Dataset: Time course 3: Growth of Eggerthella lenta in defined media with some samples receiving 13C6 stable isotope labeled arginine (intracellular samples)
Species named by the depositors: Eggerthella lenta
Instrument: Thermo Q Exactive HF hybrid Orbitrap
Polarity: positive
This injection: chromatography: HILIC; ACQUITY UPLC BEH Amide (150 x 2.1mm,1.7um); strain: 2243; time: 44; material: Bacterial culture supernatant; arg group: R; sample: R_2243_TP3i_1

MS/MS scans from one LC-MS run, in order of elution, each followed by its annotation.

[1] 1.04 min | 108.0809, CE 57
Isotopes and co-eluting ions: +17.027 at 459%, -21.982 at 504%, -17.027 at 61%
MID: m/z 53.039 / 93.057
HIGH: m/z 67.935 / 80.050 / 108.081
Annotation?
C7H10N+; most likely C7H9N as [M+H]+. No structure assigned. Confidence 0.92.
Chance of each structure for C7H9N [M+H]+: 3-ethylpyridine, CCc1cccnc1: 0.21 | 2-ethylpyridine, CCc1ccccn1: 0.08 | something else: 0.71
Peaks: 108.081 precursor | 93.057 C6H7N+• | 80.050 C5H6N+ | 53.039 C4H5+

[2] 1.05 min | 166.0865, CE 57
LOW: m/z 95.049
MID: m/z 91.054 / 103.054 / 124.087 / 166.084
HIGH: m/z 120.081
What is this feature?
Neutral formula C9H11NO2 ([M+H]+); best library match Phenylalanine, SMILES c1(CC(N)C(=O)O)ccccc1. Belongs to Organic acids and derivatives / Carboxylic acids and derivatives.
Peaks: 120.081 C8H10N+ phenylalanine immonium | 103.054 C8H7+ | 95.049 C6H7O+ | 91.054 C7H7+ benzyl/tropylium

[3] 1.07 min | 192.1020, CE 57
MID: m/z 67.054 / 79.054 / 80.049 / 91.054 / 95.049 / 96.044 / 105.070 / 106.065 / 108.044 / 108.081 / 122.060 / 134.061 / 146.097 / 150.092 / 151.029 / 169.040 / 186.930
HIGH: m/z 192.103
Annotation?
Composition C11H14NO2+; not identified further. Confidence 0.99.
Peaks: 192.103 precursor | 150.092 C9H12NO+ | 146.097 C10H12N+ | 134.061 C8H8NO+ | 122.060 C7H8NO+ | 108.081 C7H10N+ | 108.044 C6H6NO+ | 106.065 C7H8N+ | 105.070 C8H9+ | 96.044 C5H6NO+ | 95.049 C6H7O+ | 91.054 C7H7+ | 80.049 C5H6N+ | 79.054 C6H7+ | 67.054 C5H7+

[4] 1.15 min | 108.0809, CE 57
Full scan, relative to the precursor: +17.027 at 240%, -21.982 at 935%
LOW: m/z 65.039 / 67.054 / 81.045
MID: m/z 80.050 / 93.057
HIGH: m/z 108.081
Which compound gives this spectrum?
Composition C7H10N+; not identified further. Class: Pyridines and derivatives. Confidence 1.00.
Peaks: 108.081 precursor | 93.057 C6H7N+• | 80.050 C5H6N+ | 67.054 C5H7+ | 65.039 C5H5+

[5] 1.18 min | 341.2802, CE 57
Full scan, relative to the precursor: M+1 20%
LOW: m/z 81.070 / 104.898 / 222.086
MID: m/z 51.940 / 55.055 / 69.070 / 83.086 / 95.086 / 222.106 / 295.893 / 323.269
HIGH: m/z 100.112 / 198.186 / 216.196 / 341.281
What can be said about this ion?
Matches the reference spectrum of CUDA (internal standard). Formula C19H36N2O3, ion [M+H]+, structure C1CCC(NC(=O)NCCCCCCCCCCCC(=O)O)CC1. Chain isomers are possible. Compound class: Lipids and lipid-like molecules > Fatty Acyls.
Peaks: 341.281 precursor | 323.269 C19H35N2O2+ | 216.196 C12H26NO2+ | 198.186 C12H24NO+ | 100.112 C6H14N+ | 95.086 C7H11+ | 83.086 C6H11+ | 81.070 C6H9+ | 69.070 C5H9+ | 55.055 C4H7+

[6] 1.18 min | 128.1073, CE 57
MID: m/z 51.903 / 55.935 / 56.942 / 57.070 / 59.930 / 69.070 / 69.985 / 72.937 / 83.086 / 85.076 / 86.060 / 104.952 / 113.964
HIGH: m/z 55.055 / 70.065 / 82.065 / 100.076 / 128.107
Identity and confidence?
Composition C7H14NO+; not identified further. Confidence 1.00.
Peaks: 128.107 precursor | 100.076 C5H10NO+ | 86.060 C4H8NO+ | 83.086 C6H11+ | 82.065 C5H8N+ | 70.065 C4H8N+ | 69.070 C5H9+ | 57.070 C4H9+ | 55.055 C4H7+

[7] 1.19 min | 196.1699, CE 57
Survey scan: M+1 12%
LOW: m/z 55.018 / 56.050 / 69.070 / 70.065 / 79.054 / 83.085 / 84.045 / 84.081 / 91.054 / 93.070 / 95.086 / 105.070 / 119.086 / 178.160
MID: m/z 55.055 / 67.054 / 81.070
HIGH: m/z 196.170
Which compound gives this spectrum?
C12H22NO+; most likely C12H21NO as [M+H]+. No structure assigned. Confidence 0.74.
Chance of each structure for C12H21NO [M+H]+: 5-[(E)-oct-1-enyl]pyrrolidin-2-one, CCCCCCC=CC1CCC(=O)N1: 0.16 | something else: 0.84
Peaks: 196.170 precursor | 178.160 C12H20N+ | 119.086 C9H11+ | 105.070 C8H9+ | 95.086 C7H11+ | 93.070 C7H9+ | 91.054 C7H7+ | 84.081 C5H10N+ | 84.045 C4H6NO+ | 83.085 C6H11+ | 81.070 C6H9+ | 79.054 C6H7+ | 70.065 C4H8N+ | 69.070 C5H9+ | 67.054 C5H7+ | 56.050 C3H6N+ | 55.055 C4H7+ | 55.018 C3H3O+

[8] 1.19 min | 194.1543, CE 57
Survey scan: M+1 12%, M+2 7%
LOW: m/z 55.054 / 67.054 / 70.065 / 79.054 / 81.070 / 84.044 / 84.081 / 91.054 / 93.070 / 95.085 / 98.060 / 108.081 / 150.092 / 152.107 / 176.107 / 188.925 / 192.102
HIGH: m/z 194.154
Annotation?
C12H20NO+; most likely C12H19NO as [M+H]+. No structure assigned. Confidence 0.84.
Peaks: 194.154 precursor | 152.107 C9H14NO+ | 150.092 C9H12NO+ | 108.081 C7H10N+ | 98.060 C5H8NO+ | 95.085 C7H11+ | 93.070 C7H9+ | 91.054 C7H7+ | 84.081 C5H10N+ | 84.044 C4H6NO+ | 81.070 C6H9+ | 79.054 C6H7+ | 70.065 C4H8N+ | 67.054 C5H7+ | 55.054 C4H7+

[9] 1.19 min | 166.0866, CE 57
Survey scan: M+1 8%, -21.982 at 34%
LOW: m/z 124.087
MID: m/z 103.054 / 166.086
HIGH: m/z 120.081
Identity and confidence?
C9H11NO2, seen as [M+H]+. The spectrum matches Phenylalanine, c1ccccc1CC(N)C(=O)O (MSI level 2). (Organic acids and derivatives > Carboxylic acids and derivatives).
Peaks: 166.086 precursor | 120.081 C8H10N+ | 103.054 C8H7+

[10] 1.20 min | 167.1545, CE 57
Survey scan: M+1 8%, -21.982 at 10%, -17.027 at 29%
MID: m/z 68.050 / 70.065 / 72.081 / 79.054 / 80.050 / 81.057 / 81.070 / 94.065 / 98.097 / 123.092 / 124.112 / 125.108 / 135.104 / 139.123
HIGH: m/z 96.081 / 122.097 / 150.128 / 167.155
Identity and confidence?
Composition C10H19N2+; not identified further. Class: Organonitrogen compounds. Confidence 0.99.
Peaks: 167.155 precursor | 150.128 C10H16N+ | 139.123 C8H15N2+ | 135.104 C9H13N+• | 125.108 C7H13N2+ | 124.112 C8H14N+ | 123.092 C7H11N2+ | 122.097 C8H12N+ | 98.097 C6H12N+ | 96.081 C6H10N+ | 94.065 C6H8N+ | 81.070 C6H9+ | 80.050 C5H6N+ | 79.054 C6H7+ | 72.081 C4H10N+ | 70.065 C4H8N+ | 68.050 C4H6N+

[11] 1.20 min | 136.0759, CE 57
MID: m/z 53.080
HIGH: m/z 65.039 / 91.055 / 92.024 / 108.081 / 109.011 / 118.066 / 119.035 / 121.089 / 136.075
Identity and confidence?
Composition C8H10NO+; not identified further. Confidence 1.00.
Peaks: 136.075 precursor | 118.066 C8H8N+ | 108.081 C7H10N+ | 91.055 C7H7+ | 65.039 C5H5+

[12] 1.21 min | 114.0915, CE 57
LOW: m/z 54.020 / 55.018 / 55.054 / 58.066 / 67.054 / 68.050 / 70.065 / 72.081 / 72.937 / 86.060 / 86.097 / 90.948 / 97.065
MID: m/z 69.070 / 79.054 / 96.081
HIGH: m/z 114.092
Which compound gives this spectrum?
Composition C6H12NO+; not identified further. Confidence 1.00.
Peaks: 114.092 precursor | 97.065 C6H9O+ | 96.081 C6H10N+ | 86.097 C5H12N+ | 86.060 C4H8NO+ | 79.054 C6H7+ | 72.081 C4H10N+ | 70.065 C4H8N+ | 69.070 C5H9+ | 68.050 C4H6N+ | 67.054 C5H7+ | 58.066 C3H8N+ | 55.054 C4H7+ | 55.018 C3H3O+
